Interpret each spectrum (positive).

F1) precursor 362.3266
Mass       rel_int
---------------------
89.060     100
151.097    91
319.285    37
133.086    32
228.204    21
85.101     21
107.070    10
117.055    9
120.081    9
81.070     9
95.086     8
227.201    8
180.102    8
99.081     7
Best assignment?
Ion formula C20H44NO4+; adduct and structure open. Class: Organooxygen compounds. Elutes at 657 s.
Annotated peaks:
  81.070 = C6H9+
  85.101 = C6H13+
  95.086 = C7H11+
  99.081 = C6H11O+
  107.070 = C4H11O3+
  117.055 = C5H9O3+
  120.081 = C8H10N+
  151.097 = C6H15O4+
  319.285 = C18H39O4+ loss of C2H5N

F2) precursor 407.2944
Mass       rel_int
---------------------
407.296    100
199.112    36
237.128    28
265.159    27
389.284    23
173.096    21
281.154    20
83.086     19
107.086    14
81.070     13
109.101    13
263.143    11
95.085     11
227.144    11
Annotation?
Ion formula C28H39O2+; adduct and structure open. Elutes at 672 s.
Annotated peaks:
  81.070 = C6H9+
  83.086 = C6H11+
  95.085 = C7H11+
  107.086 = C8H11+
  109.101 = C8H13+
  173.096 = C12H13O+
  199.112 = C14H15O+
  227.144 = C16H19O+
  237.128 = C17H17O+
  263.143 = C19H19O+
  265.159 = C19H21O+
  281.154 = C19H21O2+
  389.284 = C28H37O+ loss of H2O
  407.296 = C28H39O2+ (precursor)

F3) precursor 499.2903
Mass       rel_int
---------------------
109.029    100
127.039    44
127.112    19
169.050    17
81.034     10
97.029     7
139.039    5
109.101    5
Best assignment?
Ion formula C26H43O9+; adduct and structure open. Elutes at 631 s.
Annotated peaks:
  81.034 = C5H5O+
  97.029 = C5H5O2+
  109.029 = C6H5O2+
  109.101 = C8H13+
  127.039 = C6H7O3+
  127.112 = C8H15O+
  139.039 = C7H7O3+
  169.050 = C8H9O4+

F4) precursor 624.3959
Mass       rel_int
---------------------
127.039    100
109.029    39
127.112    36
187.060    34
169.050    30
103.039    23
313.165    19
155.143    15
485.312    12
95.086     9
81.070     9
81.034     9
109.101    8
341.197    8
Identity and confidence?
Likely formula C30H54O12 ([M+NH4]+, ion C30H58NO12+). Class: Saccharolipids. Elutes at 635 s.
Annotated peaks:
  81.034 = C5H5O+
  81.070 = C6H9+
  95.086 = C7H11+
  103.039 = C4H7O3+
  109.029 = C6H5O2+
  109.101 = C8H13+
  127.039 = C6H7O3+
  127.112 = C8H15O+
  155.143 = C10H19O+
  169.050 = C8H9O4+
  187.060 = C8H11O5+
  313.165 = C16H25O6+
  341.197 = C18H29O6+

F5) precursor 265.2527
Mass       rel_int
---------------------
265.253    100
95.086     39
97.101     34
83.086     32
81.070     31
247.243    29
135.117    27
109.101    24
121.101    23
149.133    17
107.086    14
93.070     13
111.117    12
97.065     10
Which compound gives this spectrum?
Ion formula C18H33O+; adduct and structure open. Class: Fatty Acyls. Elutes at 675 s.
Annotated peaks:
  81.070 = C6H9+
  83.086 = C6H11+
  93.070 = C7H9+
  95.086 = C7H11+
  97.065 = C6H9O+
  97.101 = C7H13+
  107.086 = C8H11+
  109.101 = C8H13+
  111.117 = C8H15+
  121.101 = C9H13+
  135.117 = C10H15+
  149.133 = C11H17+
  247.243 = C18H31+ loss of H2O
  265.253 = C18H33O+ (precursor)

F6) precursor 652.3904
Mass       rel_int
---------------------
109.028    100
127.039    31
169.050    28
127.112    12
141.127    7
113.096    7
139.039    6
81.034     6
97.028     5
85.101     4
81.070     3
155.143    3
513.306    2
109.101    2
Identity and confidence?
Likely formula C31H54O13 ([M+NH4]+, ion C31H58NO13+). Class: Saccharolipids. Elutes at 643 s.
Candidates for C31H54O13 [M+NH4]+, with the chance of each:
  CCCCCCCCCCCCCCC(=O)OC1C(OC(C)=O)C(COC(C)=O)OC(OCC(O)C(O)CO)C1OC(C)=O 0.09
  CCCCCCCCCCCCCC(=O)OC1C(OC(C)=O)C(COC(C)=O)OC(OCC(O)C(O)CO)C1OC(=O)CC (in silico) 0.04
  none of these 0.87
Annotated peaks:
  81.034 = C5H5O+
  85.101 = C6H13+
  97.028 = C5H5O2+
  109.028 = C6H5O2+
  113.096 = C7H13O+
  127.039 = C6H7O3+
  127.112 = C8H15O+
  139.039 = C7H7O3+
  141.127 = C9H17O+
  169.050 = C8H9O4+

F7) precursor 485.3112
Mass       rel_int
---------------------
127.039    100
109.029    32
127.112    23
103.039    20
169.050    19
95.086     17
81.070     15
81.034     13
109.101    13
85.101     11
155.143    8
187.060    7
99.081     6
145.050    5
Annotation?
Ion formula C26H45O8+; adduct and structure open. Elutes at 636 s.
Annotated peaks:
  81.034 = C5H5O+
  81.070 = C6H9+
  85.101 = C6H13+
  95.086 = C7H11+
  99.081 = C6H11O+
  103.039 = C4H7O3+
  109.029 = C6H5O2+
  109.101 = C8H13+
  127.039 = C6H7O3+
  127.112 = C8H15O+
  145.050 = C6H9O4+
  155.143 = C10H19O+
  169.050 = C8H9O4+
  187.060 = C8H11O5+

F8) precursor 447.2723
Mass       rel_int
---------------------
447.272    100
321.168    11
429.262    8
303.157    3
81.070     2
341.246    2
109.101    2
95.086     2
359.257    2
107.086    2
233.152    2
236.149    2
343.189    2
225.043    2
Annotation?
Likely formula C24H40O6 ([M+Na]+, ion C24H40NaO6+). Elutes at 615 s.
Annotated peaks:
  81.070 = C6H9+
  95.086 = C7H11+
  107.086 = C8H11+
  109.101 = C8H13+
  233.152 = C13H22NaO2+
  303.157 = C16H24NaO4+
  321.168 = C16H26NaO5+
  341.246 = C21H34NaO2+
  343.189 = C19H28NaO4+
  359.257 = C21H36NaO3+ loss of C3H4O3
  429.262 = C24H38NaO5+ loss of H2O
  447.272 = C24H40NaO6+ (precursor)

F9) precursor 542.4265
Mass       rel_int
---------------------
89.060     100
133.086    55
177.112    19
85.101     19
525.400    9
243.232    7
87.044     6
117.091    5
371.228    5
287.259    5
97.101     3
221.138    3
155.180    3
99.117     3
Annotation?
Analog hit: Polidocanol | CCCCCCCCCCCCOCCOCCOCCOCCOCCOCCOCCOCCOCCO | [M+NH4]+ | delta -58.0419 | -C3H6O. That gives C27H56O9 ([M+NH4]+). The formula is firmer than the structure. Elutes at 637 s.
Annotated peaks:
  85.101 = C6H13+
  87.044 = C4H7O2+
  89.060 = C4H9O2+
  97.101 = C7H13+
  99.117 = C7H15+
  117.091 = C6H13O2+
  133.086 = C6H13O3+
  155.180 = C11H23+
  177.112 = C8H17O4+
  221.138 = C10H21O5+
  243.232 = C15H31O2+
  371.228 = C16H35O9+
  525.400 = C27H57O9+ loss of NH3

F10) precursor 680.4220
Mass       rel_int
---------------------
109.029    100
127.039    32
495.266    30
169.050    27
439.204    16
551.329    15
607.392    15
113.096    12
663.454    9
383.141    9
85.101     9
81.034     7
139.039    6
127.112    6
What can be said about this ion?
Likely formula C33H58O13 ([M+NH4]+, ion C33H62NO13+). Class: Saccharolipids. Elutes at 663 s.
Candidates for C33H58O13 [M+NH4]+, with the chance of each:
  CCCCCCCCCCCC(=O)OC1C(OCC(O)C(O)CO)OC(COC(C)=O)C(OC(C)=O)C1OC(=O)CCCCCC (in silico) 0.13
  Ustilipid E1, CCCCCCCCCCCCCCCC(=O)OC1C(OC(C)=O)C(COC(C)=O)OC(OCC(O)C(O)CO)C1OC(=O)CC 0.03
  none of these 0.84
Annotated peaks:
  81.034 = C5H5O+
  85.101 = C6H13+
  109.029 = C6H5O2+
  113.096 = C7H13O+
  127.039 = C6H7O3+
  127.112 = C8H15O+
  139.039 = C7H7O3+
  169.050 = C8H9O4+

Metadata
Source given for the study: environmental samples
Instrument: Q Exactive
Material: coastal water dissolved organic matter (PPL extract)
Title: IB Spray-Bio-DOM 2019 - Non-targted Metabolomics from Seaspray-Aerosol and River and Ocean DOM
